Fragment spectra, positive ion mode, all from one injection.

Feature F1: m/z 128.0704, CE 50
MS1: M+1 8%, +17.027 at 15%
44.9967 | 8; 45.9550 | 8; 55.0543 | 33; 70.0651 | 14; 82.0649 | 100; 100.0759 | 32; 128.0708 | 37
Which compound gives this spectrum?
Ion formula C6H10NO2+; adduct and structure open. (p = 1.00). Retention time: 18.7 min.
Fragment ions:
  44.9967 CHO2+ (loss of C5H9N)
  55.0543 C4H7+ (loss of C2H3NO2)
  70.0651 C4H8N+ (loss of C2H2O2)
  82.0649 C5H8N+ (loss of CH2O2)
  100.0759 C5H10NO+ (loss of CO)
  128.0708 precursor

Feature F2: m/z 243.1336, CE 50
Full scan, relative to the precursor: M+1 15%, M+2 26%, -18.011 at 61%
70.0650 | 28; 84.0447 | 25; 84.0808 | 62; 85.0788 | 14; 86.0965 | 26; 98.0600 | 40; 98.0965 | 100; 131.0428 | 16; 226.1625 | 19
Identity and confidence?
Ion formula C11H19N2O4+; adduct and structure open. (p = 0.99). Retention time: 18.7 min.
Fragment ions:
  70.0650 C4H8N+ (loss of C7H11NO4)
  84.0447 C4H6NO+ (loss of C7H13NO3)
  84.0808 C5H10N+ (loss of C6H9NO4)
  86.0965 C5H12N+ (loss of C6H7NO4)
  98.0600 C5H8NO+ (loss of C6H11NO3)
  98.0965 C6H12N+ (loss of C5H7NO4)

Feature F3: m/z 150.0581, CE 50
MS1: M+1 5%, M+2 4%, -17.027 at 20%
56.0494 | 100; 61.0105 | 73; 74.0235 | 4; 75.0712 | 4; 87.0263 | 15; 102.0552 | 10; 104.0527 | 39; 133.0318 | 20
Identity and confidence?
Level 2: Methionine | C5H11NO2S | [M+H]+ | CSCCC(N)C(=O)O. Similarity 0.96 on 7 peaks. Retention time: 18.7 min.
Fragment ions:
  56.0494 C3H6N+ (loss of C2H6O2S)
  61.0105 C2H5S+ (loss of C3H7NO2)
  74.0235 C2H4NO2+ (loss of C3H8S)
  87.0263 C4H7S+ (loss of CH5NO2)
  102.0552 C4H8NO2+ (loss of CH4S)
  104.0527 C4H10NS+ (loss of CH2O2)
  133.0318 C5H9O2S+ (loss of NH3)

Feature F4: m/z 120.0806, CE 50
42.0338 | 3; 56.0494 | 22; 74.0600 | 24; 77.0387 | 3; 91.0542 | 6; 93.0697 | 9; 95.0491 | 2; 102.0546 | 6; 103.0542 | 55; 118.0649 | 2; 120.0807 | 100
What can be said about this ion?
Ion formula C8H10N+; adduct and structure open. May be an in-source fragment. (p = 1.00). Retention time: 18.7 min.
Fragment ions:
  42.0338 C2H4N+ (loss of C6H6)
  56.0494 C3H6N+ (loss of C5H4)
  77.0387 C6H5+ (loss of C2H5N)
  91.0542 C7H7+ (loss of CH3N)
  93.0697 C7H9+ (loss of HCN)
  103.0542 C8H7+ (loss of NH3)
  120.0807 precursor

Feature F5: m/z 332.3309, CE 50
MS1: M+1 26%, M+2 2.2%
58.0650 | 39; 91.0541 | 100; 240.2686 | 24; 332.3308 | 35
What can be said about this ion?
[M]+ of C23H42N: Benzyl-dimethyl-tetradecylammonium, CCCCCCCCCCCCCC[N+](C)(C)Cc1ccccc1, or an isomer much like it. Likely class: Benzene and substituted derivatives. (p = 0.97). Retention time: 18.7 min.
Fragment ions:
  58.0650 C3H8N+
  91.0541 C7H7+
  240.2686 C16H34N+ (loss of C7H8)
  332.3308 precursor
Possible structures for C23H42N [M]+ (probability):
  Benzyl-dimethyl-tetradecylammonium, CCCCCCCCCCCCCC[N+](C)(C)Cc1ccccc1 (97%)
  something else (3%)

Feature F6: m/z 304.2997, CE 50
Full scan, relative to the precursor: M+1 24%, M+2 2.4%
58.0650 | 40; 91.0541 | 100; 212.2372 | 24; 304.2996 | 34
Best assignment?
[M]+ of C21H38N: Benzododecinium, CCCCCCCCCCCC[N+](C)(C)Cc1ccccc1, or an isomer much like it. Likely class: Benzene and substituted derivatives. (p = 0.97). Retention time: 18.7 min.
Fragment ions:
  58.0650 C3H8N+
  91.0541 C7H7+
  212.2372 C14H30N+ (loss of C7H8)
  304.2996 precursor
Possible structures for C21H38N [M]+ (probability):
  Benzododecinium, CCCCCCCCCCCC[N+](C)(C)Cc1ccccc1 (97%)
  something else (3%)

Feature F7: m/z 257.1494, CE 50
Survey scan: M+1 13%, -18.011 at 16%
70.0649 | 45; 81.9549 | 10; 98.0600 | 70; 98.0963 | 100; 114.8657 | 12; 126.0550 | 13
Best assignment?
Ion formula C12H21N2O4+; adduct and structure open. Likely class: Carboxylic acids and derivatives. (p = 0.99). Retention time: 18.7 min.
Fragment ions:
  70.0649 C4H8N+ (loss of C8H13NO4)
  98.0600 C5H8NO+ (loss of C7H13NO3)
  98.0963 C6H12N+ (loss of C6H9NO4)
  126.0550 C6H8NO2+ (loss of C6H13NO2)

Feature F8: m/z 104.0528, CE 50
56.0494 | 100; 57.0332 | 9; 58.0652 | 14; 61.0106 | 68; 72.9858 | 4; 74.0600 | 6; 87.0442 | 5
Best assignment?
Ion C4H10NS+, likely [M+H]+ of C4H9NS; structure open. (p = 0.93). Retention time: 18.7 min.
Fragment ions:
  56.0494 C3H6N+ (loss of CH4S)
  58.0652 C3H8N+ (loss of CH2S)
  61.0106 C2H5S+ (loss of C2H5N)
Possible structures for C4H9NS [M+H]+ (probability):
  CSCCC=N (in silico) (17%)
  1-(methylsulfanylmethyl)aziridine, CSCN1CC1 (10%)
  N-(methylsulfanylmethyl)ethenamine, C=CNCSC (5%)
  something else (68%)

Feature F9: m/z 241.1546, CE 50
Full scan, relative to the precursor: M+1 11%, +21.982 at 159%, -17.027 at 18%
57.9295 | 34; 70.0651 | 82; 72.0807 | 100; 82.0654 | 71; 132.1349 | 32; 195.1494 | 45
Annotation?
Ion formula C12H21N2O3+; adduct and structure open. (p = 1.00). Retention time: 18.7 min.
Fragment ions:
  70.0651 C4H8N+ (loss of C8H13NO3)
  72.0807 C4H10N+ (loss of C8H11NO3)
  82.0654 C5H8N+ (loss of C7H13NO3)
  195.1494 C11H19N2O+ (loss of CH2O2)

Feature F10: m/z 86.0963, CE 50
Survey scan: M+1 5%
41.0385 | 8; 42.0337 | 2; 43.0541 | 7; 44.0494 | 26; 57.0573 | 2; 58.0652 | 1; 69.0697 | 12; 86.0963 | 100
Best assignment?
Ion formula C5H12N+; adduct and structure open. May be an in-source fragment. (p = 1.00). Retention time: 18.7 min.
Fragment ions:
  41.0385 C3H5+ (loss of C2H7N)
  42.0337 C2H4N+ (loss of C3H8)
  43.0541 C3H7+ (loss of C2H5N)
  44.0494 C2H6N+ (loss of C3H6)
  69.0697 C5H9+ (loss of NH3)
  86.0963 precursor

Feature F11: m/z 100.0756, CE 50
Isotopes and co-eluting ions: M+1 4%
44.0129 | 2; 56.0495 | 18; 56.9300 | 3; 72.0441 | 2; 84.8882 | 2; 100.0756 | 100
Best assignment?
Ion formula C5H10NO+; adduct and structure open. (p = 1.00). Retention time: 18.7 min.
Fragment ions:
  44.0129 CH2NO+ (loss of C4H8)
  56.0495 C3H6N+ (loss of C2H4O)
  72.0441 C3H6NO+ (loss of C2H4)
  100.0756 precursor
Possible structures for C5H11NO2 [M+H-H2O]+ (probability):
  5-aminopentanoate, NCCCCC(=O)O (30%)
  something else (70%)

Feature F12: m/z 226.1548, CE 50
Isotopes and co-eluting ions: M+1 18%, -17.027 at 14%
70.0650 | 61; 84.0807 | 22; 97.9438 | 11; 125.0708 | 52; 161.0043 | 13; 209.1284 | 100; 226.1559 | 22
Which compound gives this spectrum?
Ion C11H20N3O2+, likely [M+H]+ of C11H19N3O2; structure open. (p = 0.81). Retention time: 18.7 min.
Fragment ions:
  70.0650 C4H8N+ (loss of C7H12N2O2)
  84.0807 C5H10N+ (loss of C6H10N2O2)
  125.0708 C6H9N2O+ (loss of C5H11NO)
  209.1284 C11H17N2O2+ (loss of NH3)
  226.1559 precursor
Possible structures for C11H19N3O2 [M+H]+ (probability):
  NCCCCC1NC(=O)C2CCCN2C1=O (30%)
  something else (70%)

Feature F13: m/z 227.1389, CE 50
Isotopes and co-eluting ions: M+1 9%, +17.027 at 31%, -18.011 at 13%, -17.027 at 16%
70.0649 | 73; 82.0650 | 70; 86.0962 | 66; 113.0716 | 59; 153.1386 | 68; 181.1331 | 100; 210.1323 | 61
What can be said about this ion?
Ion C11H19N2O3+, likely [M+H]+ of C11H18N2O3; structure open. (p = 0.89). Retention time: 18.7 min.
Fragment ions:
  70.0649 C4H8N+ (loss of C7H11NO3)
  82.0650 C5H8N+ (loss of C6H11NO3)
  86.0962 C5H12N+ (loss of C6H7NO3)
  113.0716 C5H9N2O+ (loss of C6H10O2)
  153.1386 C9H17N2+ (loss of C2H2O3)
  181.1331 C10H17N2O+ (loss of CH2O2)
Possible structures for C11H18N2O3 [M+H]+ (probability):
  cyclo(L-Leu-L-4-Hyp), CC(C)CC1NC(=O)C2CC(O)CN2C1=O (12%)
  CC(C)CC1NC(=O)C2C(O)CCN2C1=O (10%)
  CCC(C)C1NC(=O)C2C(O)CCN2C1=O (7%)
  CCC(C)C1NC(=O)C2CCC(O)N2C1=O (4%)
  Staphyloamide A, CCC(C)C1NC(=O)C2(O)CCCN2C1=O (4%)
  something else (63%)

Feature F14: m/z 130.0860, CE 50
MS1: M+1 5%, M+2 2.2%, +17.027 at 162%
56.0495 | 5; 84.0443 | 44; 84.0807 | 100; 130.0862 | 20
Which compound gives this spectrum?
Ion C6H12NO2+, likely [M+H]+ of C6H11NO2; structure open. Likely class: Carboxylic acids and derivatives. (p = 0.99). Retention time: 18.8 min.
Fragment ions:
  56.0495 C3H6N+ (loss of C3H6O2)
  84.0443 C4H6NO+ (loss of C2H6O)
  84.0807 C5H10N+ (loss of CH2O2)
  130.0862 precursor
Possible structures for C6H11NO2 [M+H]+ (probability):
  Pipecolic acid, O=C(O)C1CCCCN1 (35%)
  something else (65%)

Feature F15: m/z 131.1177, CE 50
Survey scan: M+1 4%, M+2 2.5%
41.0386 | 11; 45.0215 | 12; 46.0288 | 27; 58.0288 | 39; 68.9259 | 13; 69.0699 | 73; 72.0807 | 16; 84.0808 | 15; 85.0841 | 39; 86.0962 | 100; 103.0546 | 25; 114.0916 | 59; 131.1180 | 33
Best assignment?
Ion C6H15N2O+, likely [M+H]+ of C6H14N2O; structure open. (p = 0.97). Retention time: 18.8 min.
Fragment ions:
  41.0386 C3H5+ (loss of C3H10N2O)
  46.0288 CH4NO+ (loss of C5H11N)
  58.0288 C2H4NO+ (loss of C4H11N)
  69.0699 C5H9+ (loss of CH6N2O)
  72.0807 C4H10N+ (loss of C2H5NO)
  84.0808 C5H10N+ (loss of CH5NO)
  86.0962 C5H12N+ (loss of CH3NO)
  114.0916 C6H12NO+ (loss of NH3)
  131.1180 precursor
Possible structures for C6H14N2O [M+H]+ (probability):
  N-(5-aminopentyl)formamide, NCCCCCNC=O (45%)
  something else (55%)

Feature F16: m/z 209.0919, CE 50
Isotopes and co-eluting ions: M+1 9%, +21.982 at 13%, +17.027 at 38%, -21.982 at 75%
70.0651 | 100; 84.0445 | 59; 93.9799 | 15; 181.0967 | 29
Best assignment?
Ion formula C10H13N2O3+; adduct and structure open. (p = 1.00). Retention time: 18.8 min.
Fragment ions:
  70.0651 C4H8N+ (loss of C6H5NO3)
  84.0445 C4H6NO+ (loss of C6H7NO2)
  181.0967 C9H13N2O2+ (loss of CO)
Possible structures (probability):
  1,7-diazatricyclo[7.3.0.03,7]dodecane-2,6,8-trione, O=C1C2CCC(=O)N2C(=O)C2CCCN12 as [M+H]+ (21%)
  Cyclo(Pro-Glu), O=C(O)CCC1NC(=O)C2CCCN2C1=O as [M+H-H2O]+ (10%)
  PyroGlu-Pro, O=C1CCC(C(=O)N2CCCC2C(=O)O)N1 as [M+H-H2O]+ (6%)
  something else (63%)

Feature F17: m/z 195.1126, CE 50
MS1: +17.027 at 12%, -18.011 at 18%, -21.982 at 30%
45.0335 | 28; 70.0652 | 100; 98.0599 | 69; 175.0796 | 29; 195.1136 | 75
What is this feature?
Ion formula C10H15N2O2+; adduct and structure open. (p = 0.99). Retention time: 18.8 min.
Fragment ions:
  45.0335 C2H5O+ (loss of C8H10N2O)
  70.0652 C4H8N+ (loss of C6H7NO2)
  98.0599 C5H8NO+ (loss of C5H7NO)
  195.1136 precursor

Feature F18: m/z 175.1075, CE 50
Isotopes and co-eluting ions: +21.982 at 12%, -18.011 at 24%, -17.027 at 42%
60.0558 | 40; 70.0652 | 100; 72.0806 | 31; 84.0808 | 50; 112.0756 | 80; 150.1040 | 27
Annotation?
Ion formula C7H15N2O3+; adduct and structure open. Likely class: Carboxylic acids and derivatives. (p = 0.99). Retention time: 18.8 min.
Fragment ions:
  70.0652 C4H8N+ (loss of C3H7NO3)
  72.0806 C4H10N+ (loss of C3H5NO3)
  84.0808 C5H10N+ (loss of C2H5NO3)
  112.0756 C6H10NO+ (loss of CH5NO2)
Possible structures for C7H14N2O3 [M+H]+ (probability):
  N-epsilon-Formyl-L-lysine, NC(CCCCNC=O)C(=O)O (20%)
  something else (80%)

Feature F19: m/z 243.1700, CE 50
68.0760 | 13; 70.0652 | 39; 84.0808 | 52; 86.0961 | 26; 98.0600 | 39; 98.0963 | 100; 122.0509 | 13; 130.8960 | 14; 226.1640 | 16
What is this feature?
Ion formula C12H23N2O3+; adduct and structure open. (p = 0.96). Retention time: 18.8 min.
Fragment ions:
  70.0652 C4H8N+ (loss of C8H15NO3)
  84.0808 C5H10N+ (loss of C7H13NO3)
  86.0961 C5H12N+ (loss of C7H11NO3)
  98.0600 C5H8NO+ (loss of C7H15NO2)
  98.0963 C6H12N+ (loss of C6H11NO3)

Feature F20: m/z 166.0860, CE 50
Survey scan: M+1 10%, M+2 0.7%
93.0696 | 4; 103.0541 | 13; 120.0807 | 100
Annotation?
Level 2: Phenylalanine | C9H11NO2 | [M+H]+ | NC(Cc1ccccc1)C(=O)O. Retention time: 18.8 min.
Fragment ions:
  93.0696 C7H9+ (loss of C2H3NO2)
  103.0541 C8H7+ (loss of CH5NO2)
  120.0807 C8H10N+ (loss of CH2O2)

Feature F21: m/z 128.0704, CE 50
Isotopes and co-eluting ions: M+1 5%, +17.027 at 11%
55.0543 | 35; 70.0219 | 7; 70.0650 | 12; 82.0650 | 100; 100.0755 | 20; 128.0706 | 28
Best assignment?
Ion formula C6H10NO2+; adduct and structure open. (p = 1.00). Retention time: 18.8 min.
Fragment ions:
  55.0543 C4H7+ (loss of C2H3NO2)
  70.0650 C4H8N+ (loss of C2H2O2)
  82.0650 C5H8N+ (loss of CH2O2)
  100.0755 C5H10NO+ (loss of CO)
  128.0706 precursor
Possible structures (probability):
  O=C(O)C1=NCCCC1 as [M+H]+ (31%)
  Isoguvacine, O=C(O)C1=CCNCC1 as [M+H]+ (7%)
  O=C(O)C1CCC(O)CN1 as [M+H-H2O]+ (4%)
  4-Methylene-proline, C=C1CNC(C(=O)O)C1 as [M+H]+ (4%)
  something else (54%)

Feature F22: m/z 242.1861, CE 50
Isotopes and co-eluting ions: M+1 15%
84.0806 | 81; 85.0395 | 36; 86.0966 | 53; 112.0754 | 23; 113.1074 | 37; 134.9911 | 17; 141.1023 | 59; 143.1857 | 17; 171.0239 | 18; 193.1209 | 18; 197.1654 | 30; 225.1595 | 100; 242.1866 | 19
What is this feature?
Ion C12H24N3O2+, likely [M+H]+ of C12H23N3O2; structure open. (p = 0.73). Retention time: 18.8 min.
Fragment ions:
  84.0806 C5H10N+ (loss of C7H14N2O2)
  85.0395 C3H5N2O+ (loss of C9H19NO)
  86.0966 C5H12N+ (loss of C7H12N2O2)
  112.0754 C6H10NO+ (loss of C6H14N2O)
  113.1074 C6H13N2+ (loss of C6H11NO2)
  141.1023 C7H13N2O+ (loss of C5H11NO)
  197.1654 C11H21N2O+ (loss of CH3NO)
  225.1595 C12H21N2O2+ (loss of NH3)
  242.1866 precursor
Possible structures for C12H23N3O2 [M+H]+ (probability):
  3-(4-aminobutyl)-6-(2-methylpropyl)piperazine-2,5-dione, CC(C)CC1NC(=O)C(CCCCN)NC1=O (34%)
  3-(4-aminobutyl)-6-[(2S)-butan-2-yl]piperazine-2,5-dione, CCC(C)C1NC(=O)C(CCCCN)NC1=O (in silico) (12%)
  something else (54%)

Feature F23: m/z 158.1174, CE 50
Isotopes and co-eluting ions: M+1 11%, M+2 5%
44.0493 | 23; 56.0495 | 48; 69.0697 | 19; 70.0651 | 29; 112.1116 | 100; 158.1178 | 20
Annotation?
Ion C8H16NO2+, likely [M+H]+ of C8H15NO2; structure open. (p = 0.86). Retention time: 18.8 min.
Fragment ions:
  44.0493 C2H6N+ (loss of C6H10O2)
  56.0495 C3H6N+ (loss of C5H10O2)
  69.0697 C5H9+ (loss of C3H7NO2)
  70.0651 C4H8N+ (loss of C4H8O2)
  112.1116 C7H14N+ (loss of CH2O2)
  158.1178 precursor
Possible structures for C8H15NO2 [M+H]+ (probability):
  2-(ethenylamino)-4-methylpentanoic acid, C=CNC(CC(C)C)C(=O)O (19%)
  2-methyl-4-(2-methylpropyl)-1,3-oxazolidin-5-one, CC(C)CC1NC(C)OC1=O (9%)
  2-(pentylideneamino)propanoic acid, CCCCC=NC(C)C(=O)O (6%)
  C=CNC(C(=O)O)C(C)CC (in silico) (5%)
  something else (61%)

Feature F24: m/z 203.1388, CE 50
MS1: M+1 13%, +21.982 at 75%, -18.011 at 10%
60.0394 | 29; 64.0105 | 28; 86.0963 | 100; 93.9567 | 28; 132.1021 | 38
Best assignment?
Ion C9H19N2O3+, likely [M+H]+ of C9H18N2O3; structure open. Likely class: Carboxylic acids and derivatives. (p = 0.90). Retention time: 18.8 min.
Fragment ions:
  86.0963 C5H12N+ (loss of C4H7NO3)
  132.1021 C6H14NO2+ (loss of C3H5NO)
Possible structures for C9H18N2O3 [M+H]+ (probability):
  Ala-Ile, CCC(C)C(NC(=O)C(C)N)C(=O)O (30%)
  Ala-Leu, CC(C)CC(NC(=O)C(C)N)C(=O)O (5%)
  Leu-ala, CC(C)CC(N)C(=O)NC(C)C(=O)O (3%)
  something else (62%)

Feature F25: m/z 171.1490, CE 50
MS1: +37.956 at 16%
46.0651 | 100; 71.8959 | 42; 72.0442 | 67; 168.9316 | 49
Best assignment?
Ion C9H19N2O+, likely [M+H]+ of C9H18N2O; structure open. (p = 0.91). Retention time: 18.8 min.
Fragment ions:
  46.0651 C2H8N+ (loss of C7H11NO)
  72.0442 C3H6NO+ (loss of C6H13N)

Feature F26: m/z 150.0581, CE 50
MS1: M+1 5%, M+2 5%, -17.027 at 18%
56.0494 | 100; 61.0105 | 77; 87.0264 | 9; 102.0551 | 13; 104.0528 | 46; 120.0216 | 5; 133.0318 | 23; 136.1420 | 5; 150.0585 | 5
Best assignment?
[M+H]+, C5H11NO2S, CSCCC(N)C(=O)O, Methionine [level 2]. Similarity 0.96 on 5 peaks. Retention time: 18.8 min.
Fragment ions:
  56.0494 C3H6N+ (loss of C2H6O2S)
  61.0105 C2H5S+ (loss of C3H7NO2)
  102.0551 C4H8NO2+ (loss of CH4S)
  104.0528 C4H10NS+ (loss of CH2O2)
  133.0318 C5H9O2S+ (loss of NH3)
  150.0585 precursor

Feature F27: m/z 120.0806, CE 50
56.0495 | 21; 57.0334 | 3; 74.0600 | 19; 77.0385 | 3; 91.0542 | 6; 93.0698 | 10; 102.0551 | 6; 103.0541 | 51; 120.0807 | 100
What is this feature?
Ion formula C8H10N+; adduct and structure open. May be an in-source fragment. (p = 1.00). Retention time: 18.8 min.
Fragment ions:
  56.0495 C3H6N+ (loss of C5H4)
  77.0385 C6H5+ (loss of C2H5N)
  91.0542 C7H7+ (loss of CH3N)
  93.0698 C7H9+ (loss of HCN)
  103.0541 C8H7+ (loss of NH3)
  120.0807 precursor

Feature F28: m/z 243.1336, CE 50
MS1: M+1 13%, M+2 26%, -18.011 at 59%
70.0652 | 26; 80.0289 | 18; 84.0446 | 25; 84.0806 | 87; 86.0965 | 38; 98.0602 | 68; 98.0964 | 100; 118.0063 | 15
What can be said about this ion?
Ion formula C11H19N2O4+; adduct and structure open. (p = 0.99). Retention time: 18.8 min.
Fragment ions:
  70.0652 C4H8N+ (loss of C7H11NO4)
  84.0446 C4H6NO+ (loss of C7H13NO3)
  84.0806 C5H10N+ (loss of C6H9NO4)
  86.0965 C5H12N+ (loss of C6H7NO4)
  98.0602 C5H8NO+ (loss of C6H11NO3)
  98.0964 C6H12N+ (loss of C5H7NO4)

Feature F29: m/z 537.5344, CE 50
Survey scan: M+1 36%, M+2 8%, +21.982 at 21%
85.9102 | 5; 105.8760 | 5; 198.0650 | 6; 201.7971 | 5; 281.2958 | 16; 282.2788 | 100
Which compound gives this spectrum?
Ion formula C34H69N2O2+; adduct and structure open. (p = 0.99). Retention time: 18.8 min.
Fragment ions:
  281.2958 C18H37N2+
  282.2788 C18H36NO+

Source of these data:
Acquired on: Thermo Orbitrap Exploris 240
Run type: pooled QC
This injection: material: Bacterial cells
Data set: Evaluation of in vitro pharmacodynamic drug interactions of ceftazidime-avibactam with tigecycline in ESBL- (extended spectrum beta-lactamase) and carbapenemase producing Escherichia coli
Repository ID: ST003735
